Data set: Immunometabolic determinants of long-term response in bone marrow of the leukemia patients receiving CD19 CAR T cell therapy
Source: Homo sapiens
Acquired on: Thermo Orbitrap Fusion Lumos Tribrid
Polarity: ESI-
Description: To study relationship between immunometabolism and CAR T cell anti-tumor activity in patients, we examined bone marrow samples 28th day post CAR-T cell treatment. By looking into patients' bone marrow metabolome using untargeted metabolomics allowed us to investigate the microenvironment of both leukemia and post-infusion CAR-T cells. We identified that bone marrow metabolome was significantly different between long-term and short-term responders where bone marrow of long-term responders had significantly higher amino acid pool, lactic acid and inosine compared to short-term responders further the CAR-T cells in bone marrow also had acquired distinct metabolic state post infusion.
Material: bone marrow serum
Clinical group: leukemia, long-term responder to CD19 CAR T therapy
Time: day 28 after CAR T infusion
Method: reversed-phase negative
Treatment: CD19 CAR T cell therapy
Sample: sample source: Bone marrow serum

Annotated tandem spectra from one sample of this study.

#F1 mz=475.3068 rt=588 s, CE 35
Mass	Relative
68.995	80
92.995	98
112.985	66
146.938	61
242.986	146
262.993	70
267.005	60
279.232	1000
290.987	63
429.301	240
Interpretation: The ion is C28H43O6-. Another ion of the same compound would help confirm this. (p = 0.95).
Assigned peaks: 279.232 C18H31O2- (C10H12O4 lost)

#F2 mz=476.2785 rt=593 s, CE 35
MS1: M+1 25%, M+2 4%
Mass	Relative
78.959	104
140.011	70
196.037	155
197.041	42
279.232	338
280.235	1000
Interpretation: Level 3: LPE 18:2 | C23H44NO7P | [M-H]-.
Assigned peaks: 279.232 C18H31O2- (C5H12NO5P lost); 196.037 C5H11NO5P-; 140.011 C2H7NO4P-; 78.959 O3P-

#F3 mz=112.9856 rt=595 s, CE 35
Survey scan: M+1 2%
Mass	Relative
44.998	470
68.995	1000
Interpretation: The ion is C2F3O2-. Likely class: Carboxylic acids and derivatives. Possibly formed in the source. (p = 0.98).
Assigned peaks: 68.995 CF3- (CO2 lost)

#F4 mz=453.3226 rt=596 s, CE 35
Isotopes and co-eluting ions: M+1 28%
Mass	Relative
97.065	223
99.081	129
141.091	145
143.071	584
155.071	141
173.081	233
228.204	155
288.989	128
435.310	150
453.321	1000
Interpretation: Likely formula C26H46O6 ([M-H]-, ion C26H45O6-). (p = 0.73).
Assigned peaks: 453.321 precursor; 435.310 C26H43O5- (H2O lost); 173.081 C8H13O4-; 155.071 C8H11O3-; 143.071 C7H11O3-; 141.091 C8H13O2-; 99.081 C6H11O-; 97.065 C6H9O-

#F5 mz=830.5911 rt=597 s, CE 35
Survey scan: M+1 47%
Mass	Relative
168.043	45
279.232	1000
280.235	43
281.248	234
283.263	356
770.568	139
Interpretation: Fragments are those of a phosphatidylcholine. Mass fits PC 36:2, C44H84NO8P, as [M+HCOO]-. Sum composition; the individual chains are not resolved.
Assigned peaks: 770.568 C43H81NO8P- (C2H4O2 lost); 283.263 C18H35O2-; 281.248 C18H33O2-; 279.232 C18H31O2-; 168.043 C4H11NO4P-

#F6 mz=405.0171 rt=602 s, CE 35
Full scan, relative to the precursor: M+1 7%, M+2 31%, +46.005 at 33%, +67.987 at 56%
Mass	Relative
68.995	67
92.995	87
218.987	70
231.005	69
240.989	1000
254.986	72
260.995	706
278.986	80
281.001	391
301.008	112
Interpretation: Unassigned.

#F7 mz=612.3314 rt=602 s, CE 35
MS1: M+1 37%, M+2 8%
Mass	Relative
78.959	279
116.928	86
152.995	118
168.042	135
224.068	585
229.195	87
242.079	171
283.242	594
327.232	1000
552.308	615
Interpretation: Lipid: LPC 22:6 (C30H50NO7P, [M+HCOO]-). Double-bond position and branching are not determined.
Assigned peaks: 552.308 C29H47NO7P- (C2H4O2 lost); 327.232 C22H31O2-; 283.242 C21H31-; 242.079 C7H17NO6P-; 229.195 C17H25-; 224.068 C7H15NO5P-; 168.042 C4H11NO4P-; 152.995 C3H6O5P-; 78.959 O3P-

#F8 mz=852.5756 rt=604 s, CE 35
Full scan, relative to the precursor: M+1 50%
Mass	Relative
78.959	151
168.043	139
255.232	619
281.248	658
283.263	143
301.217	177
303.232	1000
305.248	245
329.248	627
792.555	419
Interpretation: The ion is C45H84NNaO10P-. Another ion of the same compound would help confirm this. (p = 0.90).
Assigned peaks: 283.263 C18H35O2-; 281.248 C18H33O2-; 255.232 C16H31O2-; 78.959 O3P-

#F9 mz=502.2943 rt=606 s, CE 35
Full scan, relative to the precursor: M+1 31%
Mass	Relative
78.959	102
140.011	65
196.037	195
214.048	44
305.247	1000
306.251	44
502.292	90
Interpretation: lysophosphatidylethanolamine; LPE 20:3; C25H46NO7P; [M-H]-. The chain is known only by its carbons and double bonds.
Assigned peaks: 502.292 precursor; 305.247 C20H33O2- (C5H12NO5P lost); 214.048 C5H13NO6P-; 196.037 C5H11NO5P-; 140.011 C2H7NO4P-; 78.959 O3P-

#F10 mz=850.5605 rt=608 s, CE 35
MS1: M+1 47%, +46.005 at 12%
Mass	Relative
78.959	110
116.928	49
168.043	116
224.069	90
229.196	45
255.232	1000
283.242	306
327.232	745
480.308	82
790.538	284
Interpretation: Head-group and chain ions give phosphatidylcholine: PC 16:0_22:6, C46H80NO8P, [M+HCOO]-.
Assigned peaks: 283.242 C21H31-; 255.232 C16H31O2-; 229.196 C17H25-; 224.069 C7H15NO5P-; 168.043 C4H11NO4P-; 78.959 O3P-

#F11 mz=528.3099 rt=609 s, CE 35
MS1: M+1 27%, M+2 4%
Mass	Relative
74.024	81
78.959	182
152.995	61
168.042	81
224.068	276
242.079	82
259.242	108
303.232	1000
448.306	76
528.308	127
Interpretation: The ion is C27H47NO7P-. Likely class: Glycerophospholipids. (p = 1.00).
Assigned peaks: 528.308 precursor; 303.232 C20H31O2-; 259.242 C19H31-; 242.079 C7H17NO6P-; 224.068 C7H15NO5P-; 168.042 C4H11NO4P-; 152.995 C3H6O5P-; 78.959 O3P-; 74.024 C2H4NO2-

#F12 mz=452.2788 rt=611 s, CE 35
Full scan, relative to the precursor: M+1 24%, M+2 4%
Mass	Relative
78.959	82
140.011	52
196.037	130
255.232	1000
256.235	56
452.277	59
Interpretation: LPE 16:0, C21H44NO7P, [M-H]-; lysophosphatidylethanolamine by its class-specific fragments.
Assigned peaks: 452.277 precursor; 255.232 C16H31O2- (C5H12NO5P lost); 196.037 C5H11NO5P-; 140.011 C2H7NO4P-; 78.959 O3P-

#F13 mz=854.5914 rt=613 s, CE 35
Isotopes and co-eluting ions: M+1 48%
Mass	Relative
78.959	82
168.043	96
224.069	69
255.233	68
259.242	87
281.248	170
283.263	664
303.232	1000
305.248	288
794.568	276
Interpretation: PC 18:0_20:4, C46H84NO8P, [M+HCOO]-; phosphatidylcholine by its class-specific fragments.
Assigned peaks: 794.568 C45H81NO8P- (C2H4O2 lost); 283.263 C18H35O2-; 281.248 C18H33O2-; 259.242 C19H31-; 255.233 C16H31O2-; 224.069 C7H15NO5P-; 168.043 C4H11NO4P-; 78.959 O3P-

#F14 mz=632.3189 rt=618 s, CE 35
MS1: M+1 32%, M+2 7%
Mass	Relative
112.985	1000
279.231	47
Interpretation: The ion is C28H52NNaO11P-. Another ion of the same compound would help confirm this. (p = 0.94).
Assigned peaks: 279.231 C18H31O2-; 112.985 C2H2NaO4-

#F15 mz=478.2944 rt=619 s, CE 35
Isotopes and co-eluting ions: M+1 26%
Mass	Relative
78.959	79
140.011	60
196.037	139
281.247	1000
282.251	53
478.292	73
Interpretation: Level 3: LPE 18:1 | C23H46NO7P | [M-H]-. The chain is known only by its carbons and double bonds.
Assigned peaks: 478.292 precursor; 281.247 C18H33O2- (C5H12NO5P lost); 196.037 C5H11NO5P-; 140.011 C2H7NO4P-; 78.959 O3P-

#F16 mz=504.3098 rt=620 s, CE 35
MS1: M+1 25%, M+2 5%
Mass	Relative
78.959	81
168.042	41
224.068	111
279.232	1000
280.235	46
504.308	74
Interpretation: The ion is C25H47NO7P-. Likely class: Glycerophospholipids. (p = 1.00).
Assigned peaks: 504.308 precursor; 279.232 C18H31O2-; 224.068 C7H15NO5P-; 168.042 C4H11NO4P-; 78.959 O3P-

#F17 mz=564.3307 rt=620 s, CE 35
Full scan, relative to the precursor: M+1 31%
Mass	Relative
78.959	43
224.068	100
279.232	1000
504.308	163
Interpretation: Fragments are those of a lysophosphatidylcholine. Mass fits LPC 18:2, C26H50NO7P, as [M+HCOO]-.
Assigned peaks: 504.308 C25H47NO7P- (C2H4O2 lost); 279.232 C18H31O2-; 224.068 C7H15NO5P-; 78.959 O3P-

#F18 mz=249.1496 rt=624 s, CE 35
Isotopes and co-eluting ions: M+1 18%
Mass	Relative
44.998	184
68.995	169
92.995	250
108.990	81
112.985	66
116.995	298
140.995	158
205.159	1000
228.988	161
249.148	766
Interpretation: Likely formula C15H22O3 ([M-H]-, ion C15H21O3-). (p = 0.97).
Assigned peaks: 249.148 precursor; 205.159 C14H21O- (CO2 lost); 44.998 CHO2-

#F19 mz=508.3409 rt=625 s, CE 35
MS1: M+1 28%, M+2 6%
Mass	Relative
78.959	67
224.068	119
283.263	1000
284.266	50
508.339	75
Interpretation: The ion is C25H51NO7P-. Likely class: Glycerophospholipids. (p = 1.00).
Assigned peaks: 508.339 precursor; 283.263 C18H35O2-; 224.068 C7H15NO5P-; 78.959 O3P-

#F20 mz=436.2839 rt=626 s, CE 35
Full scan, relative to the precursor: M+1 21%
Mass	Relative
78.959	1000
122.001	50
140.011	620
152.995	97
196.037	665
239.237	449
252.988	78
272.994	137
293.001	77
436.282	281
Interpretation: The ion is C21H43NO6P-. Likely class: Glycerophospholipids. (p = 1.00).
Assigned peaks: 436.282 precursor; 239.237 C16H31O- (C5H12NO5P lost); 196.037 C5H11NO5P-; 152.995 C3H6O5P-; 140.011 C2H7NO4P-; 122.001 C2H5NO3P-; 78.959 O3P-

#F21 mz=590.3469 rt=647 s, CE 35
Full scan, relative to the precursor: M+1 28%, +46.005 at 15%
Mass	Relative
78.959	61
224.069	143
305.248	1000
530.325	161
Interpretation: Fragments are those of a lysophosphatidylcholine. Mass fits LPC 20:3, C28H52NO7P, as [M+HCOO]-.
Assigned peaks: 224.069 C7H15NO5P-; 78.959 O3P-

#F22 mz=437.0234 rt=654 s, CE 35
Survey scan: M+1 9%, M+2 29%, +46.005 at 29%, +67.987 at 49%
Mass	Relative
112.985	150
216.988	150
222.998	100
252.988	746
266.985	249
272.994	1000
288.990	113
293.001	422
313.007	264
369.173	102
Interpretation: Unassigned.

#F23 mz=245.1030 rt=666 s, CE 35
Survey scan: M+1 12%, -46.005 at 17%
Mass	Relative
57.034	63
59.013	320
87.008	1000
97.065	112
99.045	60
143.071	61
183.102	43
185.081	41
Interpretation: The ion is C11H17O6-. (p = 1.00).
Assigned peaks: 185.081 C9H13O4- (C2H4O2 lost); 183.102 C10H15O3- (CH2O3 lost); 143.071 C7H11O3- (C4H6O3 lost); 99.045 C5H7O2- (C6H10O4 lost); 97.065 C6H9O- (C5H8O5 lost); 87.008 C3H3O3- (C8H14O3 lost); 59.013 C2H3O2- (C9H14O4 lost); 57.034 C3H5O- (C8H12O5 lost)

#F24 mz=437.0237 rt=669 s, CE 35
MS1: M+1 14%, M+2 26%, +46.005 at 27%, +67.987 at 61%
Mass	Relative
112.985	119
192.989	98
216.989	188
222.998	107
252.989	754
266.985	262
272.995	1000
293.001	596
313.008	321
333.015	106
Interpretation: No annotation.

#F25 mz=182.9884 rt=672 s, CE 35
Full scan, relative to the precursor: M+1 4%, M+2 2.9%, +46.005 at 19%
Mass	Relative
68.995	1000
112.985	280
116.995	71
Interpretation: The ion is C3HF6O2-. Likely class: Organooxygen compounds. (p = 0.92).
Assigned peaks: 112.985 C2F3O2- (CHF3 lost); 68.995 CF3- (C2HF3O2 lost)

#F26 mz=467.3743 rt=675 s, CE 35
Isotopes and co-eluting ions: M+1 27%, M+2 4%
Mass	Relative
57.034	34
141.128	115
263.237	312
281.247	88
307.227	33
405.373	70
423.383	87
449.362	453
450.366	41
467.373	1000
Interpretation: Likely formula C28H52O5 ([M-H]-, ion C28H51O5-). (p = 0.98).
Assigned peaks: 467.373 precursor; 449.362 C28H49O4- (H2O lost); 423.383 C27H51O3- (CO2 lost); 405.373 C27H49O2- (CH2O3 lost); 307.227 C19H31O3- (C9H20O2 lost); 281.247 C18H33O2- (C10H18O3 lost); 263.237 C18H31O-; 141.128 C9H17O-; 57.034 C3H5O-

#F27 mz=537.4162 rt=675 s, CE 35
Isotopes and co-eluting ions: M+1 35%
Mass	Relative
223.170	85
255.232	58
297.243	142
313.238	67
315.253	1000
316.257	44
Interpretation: Best ion formula, uncertain: C32H57O6-. (p = 0.83).
Assigned peaks: 315.253 C18H35O4-; 297.243 C18H33O3-; 255.232 C16H31O2-; 223.170 C14H23O2-

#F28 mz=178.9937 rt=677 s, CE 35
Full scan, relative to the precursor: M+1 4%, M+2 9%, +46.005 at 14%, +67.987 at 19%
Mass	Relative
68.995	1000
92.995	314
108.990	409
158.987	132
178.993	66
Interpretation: The ion is C4HF6O-. (p = 0.98).
Assigned peaks: 178.993 precursor; 158.987 C4F5O- (HF lost); 108.990 C3F3O- (CHF3 lost); 92.995 C3F3- (CHF3O lost); 68.995 CF3- (C3HF3O lost)

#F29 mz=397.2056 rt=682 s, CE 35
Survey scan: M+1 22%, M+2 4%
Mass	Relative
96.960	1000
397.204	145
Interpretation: Likely formula C21H34O5S ([M-H]-, ion C21H33O5S-). Likely class: Steroids and steroid derivatives. (p = 0.97).
Assigned peaks: 397.204 precursor; 96.960 HO4S-
Ranked candidates for C21H34O5S [M-H]-: HPOS, CC(=O)C1CCC2C3CCC4CC(OS(=O)(=O)O)CCC4(C)C3CCC12C (0.35); pregnenediol sulfate, CC12CCC3C(CCC4CCCCC43C)C1CCC2C=C(O)OS(=O)(=O)O (0.15); CC1OCC23CCC4C(CCC5CC(OS(=O)(=O)O)CCC54C)C2CCC13 (0.04); CCC1CCC2C3CCC4CC(OS(=O)(=O)O)CC(=O)C4(C)C3CCC12C (0.04); other (0.42)

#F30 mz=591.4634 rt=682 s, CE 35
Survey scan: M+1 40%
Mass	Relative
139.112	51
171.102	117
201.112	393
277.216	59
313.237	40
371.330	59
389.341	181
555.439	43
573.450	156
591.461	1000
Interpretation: The ion is C36H63O6-. Likely class: Fatty Acyls. (p = 0.98).
Assigned peaks: 591.461 precursor; 573.450 C36H61O5- (H2O lost); 555.439 C36H59O4- (2 H2O lost); 389.341 C26H45O2-; 371.330 C26H43O-; 313.237 C18H33O4-; 277.216 C18H29O2-; 201.112 C10H17O4-; 171.102 C9H15O3-; 139.112 C9H15O-

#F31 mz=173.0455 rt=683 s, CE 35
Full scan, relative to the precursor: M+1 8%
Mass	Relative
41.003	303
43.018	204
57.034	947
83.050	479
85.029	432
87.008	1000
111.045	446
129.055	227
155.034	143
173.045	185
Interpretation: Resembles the [M-H]- spectrum of Citramalic acid (CC(O)(CC(=O)O)C(=O)O, m/z 147.0299); the precursor differs by +C2H2. That gives C7H10O5 ([M-H]-). The scaffold is a hypothesis.
Assigned peaks: 173.045 precursor; 155.034 C7H7O4- (H2O lost); 129.055 C6H9O3- (CO2 lost); 111.045 C6H7O2- (CH2O3 lost); 87.008 C3H3O3- (C4H6O2 lost); 85.029 C4H5O2- (C3H4O3 lost); 83.050 C5H7O- (C2H2O4 lost); 57.034 C3H5O- (C4H4O4 lost); 43.018 C2H3O- (C5H6O4 lost); 41.003 C2HO- (C5H8O4 lost)

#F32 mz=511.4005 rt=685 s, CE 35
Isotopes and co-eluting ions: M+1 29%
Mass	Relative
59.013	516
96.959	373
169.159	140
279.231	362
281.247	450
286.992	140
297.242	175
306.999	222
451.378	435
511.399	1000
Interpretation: The ion is C30H55O6-. (p = 0.98).
Assigned peaks: 511.399 precursor; 451.378 C28H51O4- (C2H4O2 lost); 297.242 C18H33O3-; 281.247 C18H33O2-; 279.231 C18H31O2-; 169.159 C11H21O-; 59.013 C2H3O2-

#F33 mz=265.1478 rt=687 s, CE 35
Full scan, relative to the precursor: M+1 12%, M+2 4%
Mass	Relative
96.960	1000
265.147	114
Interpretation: Dodecyl sulfate, CCCCCCCCCCCCOS(=O)(=O)O or a close isomer (C12H26O4S, [M-H]-). Likely class: Organic sulfuric acids and derivatives. (p = 0.91).
Assigned peaks: 265.147 precursor; 96.960 HO4S- (C12H24 lost)
Ranked candidates for C12H26O4S [M-H]-: Dodecyl sulfate, CCCCCCCCCCCCOS(=O)(=O)O (0.91); other (0.09)

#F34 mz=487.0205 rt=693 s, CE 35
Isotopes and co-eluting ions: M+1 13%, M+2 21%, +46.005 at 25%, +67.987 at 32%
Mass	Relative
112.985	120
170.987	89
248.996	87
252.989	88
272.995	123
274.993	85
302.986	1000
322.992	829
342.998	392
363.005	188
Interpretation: Unknown.

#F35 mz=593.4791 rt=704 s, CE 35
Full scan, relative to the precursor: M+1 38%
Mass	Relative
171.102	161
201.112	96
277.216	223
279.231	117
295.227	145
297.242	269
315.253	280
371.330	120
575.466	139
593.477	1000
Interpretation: Likely formula C36H66O6 ([M-H]-, ion C36H65O6-). Likely class: Fatty Acyls. (p = 0.93).
Assigned peaks: 593.477 precursor; 575.466 C36H63O5- (H2O lost); 371.330 C26H43O-; 315.253 C18H35O4-; 297.242 C18H33O3-; 295.227 C18H31O3-; 279.231 C18H31O2-; 277.216 C18H29O2-; 201.112 C10H17O4-; 171.102 C9H15O3-

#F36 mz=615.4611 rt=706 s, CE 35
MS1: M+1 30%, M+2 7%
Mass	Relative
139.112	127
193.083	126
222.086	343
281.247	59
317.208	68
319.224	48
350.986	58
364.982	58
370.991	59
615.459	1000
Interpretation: Likely formula C36H66O6 ([M+Na-2H]-, ion C36H64NaO6-). Likely class: Fatty Acyls. Another ion of the same compound would help confirm this. (p = 0.92).
Assigned peaks: 615.459 precursor; 319.224 C18H32NaO3-; 317.208 C18H30NaO3-; 281.247 C18H33O2-; 193.083 C9H14NaO3-; 139.112 C9H15O-

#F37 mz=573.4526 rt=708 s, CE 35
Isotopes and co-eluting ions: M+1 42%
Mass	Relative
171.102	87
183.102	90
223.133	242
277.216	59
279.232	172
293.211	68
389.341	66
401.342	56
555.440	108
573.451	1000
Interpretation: Best ion formula, uncertain: C36H61O5-. (p = 0.86).
Assigned peaks: 573.451 precursor; 555.440 C36H59O4- (H2O lost); 389.341 C26H45O2- (C10H16O3 lost); 293.211 C18H29O3-; 279.232 C18H31O2-; 277.216 C18H29O2-; 223.133 C13H19O3-; 183.102 C10H15O3-; 171.102 C9H15O3-

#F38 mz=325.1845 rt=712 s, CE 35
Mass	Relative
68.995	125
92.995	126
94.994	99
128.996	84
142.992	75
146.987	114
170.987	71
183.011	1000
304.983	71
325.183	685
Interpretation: Likely formula C18H30O3S ([M-H]-, ion C18H29O3S-). Likely class: Benzene and substituted derivatives. (p = 0.95).
Assigned peaks: 325.183 precursor; 183.011 C8H7O3S- (C10H22 lost)
Ranked candidates for C18H30O3S [M-H]-: Dodecylbenzenesulfonic acid, CCCCCCCCCCCCc1ccc(S(=O)(=O)O)cc1 (0.26); 4-dodecan-3-ylbenzenesulfonic acid, CCCCCCCCCC(CC)c1ccc(S(=O)(=O)O)cc1 (0.14); 2-dodecylbenzenesulfonic acid, CCCCCCCCCCCCc1ccccc1S(=O)(=O)O (0.07); other (0.53)
